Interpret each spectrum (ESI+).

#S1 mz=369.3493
strong (>30%): 369.350 [C27H45+ (precursor)]
medium (5-30%): 109.101 [C8H13+] 135.116 [C10H15+] 147.116 [C11H15+] 149.132 [C11H17+] 161.132 [C12H17+] 175.148 [C13H19+] 215.178 [C16H23+] 243.209 [C18H27+] 259.241 [C19H31+]
weak (<5%): 95.085 [C7H11+] 97.100 [C7H13+] 107.085 [C8H11+] 111.116 [C8H15+] 119.085 [C9H11+] 121.101 [C9H13+] 123.116 [C9H15+] 133.101 [C10H13+] 137.132 [C10H17+] 163.147 [C12H19+] 177.163 [C13H21+] 187.147 [C14H19+] 189.163 [C14H21+] 193.194 [C14H25+] 201.163 [C15H21+] 203.179 [C15H23+] 205.194 [C15H25+] 217.194 [C16H25+] 219.210 [C16H27+] 229.194 [C17H25+] 233.226 [C17H29+] 245.226 [C18H29+] 247.241 [C18H31+] 257.225 [C19H29+] 273.257 [C20H33+ (C7H12 lost)] 287.272 [C21H35+ (C6H10 lost)]
What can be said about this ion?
Composition C27H45+; not identified further. Likely class: Steroids and steroid derivatives. (p = 1.00). Eluted at 73.6 min.

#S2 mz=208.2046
strong (>30%): 208.205 [C14H26N+ (precursor)]
weak (<5%): 100.111 [C6H14N+] 139.122 166.158 [C11H20N+ (C3H6 lost)] 174.848 182.190 [C12H24N+ (C2H2 lost)]
What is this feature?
Composition C14H26N+; not identified further. (p = 0.99). Eluted at 80.3 min.

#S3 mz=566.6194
strong (>30%): 282.315 [C19H40N+]
medium (5-30%): 436.486 [C30H62N+] 478.534 [C33H68N+ (C5H12O lost)]
What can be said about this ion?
Composition C38H80NO+; not identified further. Likely class: Organonitrogen compounds. (p = 0.98). Eluted at 73.7 min.

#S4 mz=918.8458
strong (>30%): 95.085 [C7H11+] 591.532 [C38H71O4+] 605.547 [C39H73O4+] 617.548 [C40H73O4+] 619.563 [C40H75O4+] 645.579 [C42H77O4+]
medium (5-30%): 97.100 [C7H13+] 109.101 [C8H13+] 111.116 [C8H15+] 121.101 [C9H13+] 123.116 [C9H15+] 135.116 [C10H15+] 137.132 [C10H17+] 149.132 [C11H17+] 151.147 [C11H19+] 247.240 [C18H31+] 265.251 [C18H33O+] 279.267 [C19H35O+] 341.304 [C21H41O3+] 563.501 [C36H67O4+] 575.500 [C37H67O4+] 577.514 [C37H69O4+] 579.533 [C37H71O4+] 589.518 [C38H69O4+] 593.545 603.532 [C39H71O4+] 621.578 [C40H77O4+] 631.563 [C41H75O4+] 633.578 [C41H77O4+] 647.593 [C42H79O4+] 659.593 [C43H79O4+]
weak (<5%): 93.069 [C7H9+] 165.163 293.282 [C20H37O+] 313.273 673.609
What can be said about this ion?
triacylglycerol; TG 55:2; C58H108O6; [M+NH4]+. Eluted at 73.2 min.

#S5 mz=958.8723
strong (>30%): 603.533 [C39H71O4+] 631.564 [C41H75O4+] 632.568 659.595 [C43H79O4+] 660.598
medium (5-30%): 95.085 [C7H11+] 97.101 [C7H13+] 109.101 [C8H13+] 111.116 [C8H15+] 121.101 [C9H13+] 123.116 [C9H15+] 135.116 [C10H15+] 137.132 [C10H17+] 149.132 [C11H17+] 237.221 [C16H29O+] 247.241 [C18H31+] 265.252 [C18H33O+] 275.272 [C20H35+] 293.283 [C20H37O+] 321.314 [C22H41O+] 575.502 [C37H67O4+] 604.536 687.626 [C45H83O4+] 688.630
weak (<5%): 93.069 107.085 [C8H11+] 163.148 [C12H19+] 303.304 339.288 [C21H39O3+] 367.319 577.518 [C37H69O4+] 605.549 685.610 [C45H81O4+]
What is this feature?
[M+NH4]+ of TG 58:3, C61H112O6 (rule-based lipid annotation). Sum composition; the individual chains are not resolved. Eluted at 73.3 min.

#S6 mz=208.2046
strong (>30%): 208.205 [C14H26N+ (precursor)]
weak (<5%): 100.111 [C6H14N+] 136.110 182.190 [C12H24N+ (C2H2 lost)] 200.202
Annotation?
Composition C14H26N+; not identified further. (p = 0.99). Eluted at 79.2 min.

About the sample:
Source: Homo sapiens
Mass spectrometer: LTQ Orbitrap Velos
This injection: time: 48 h; method: lipidomics, positive mode, HSS T3 column, LTQ Orbitrap Velos; treatment: icMERS-CoV infection; material: primary human microvascular endothelial cells; extract: MPLEx chloroform phase (lipids)
Project: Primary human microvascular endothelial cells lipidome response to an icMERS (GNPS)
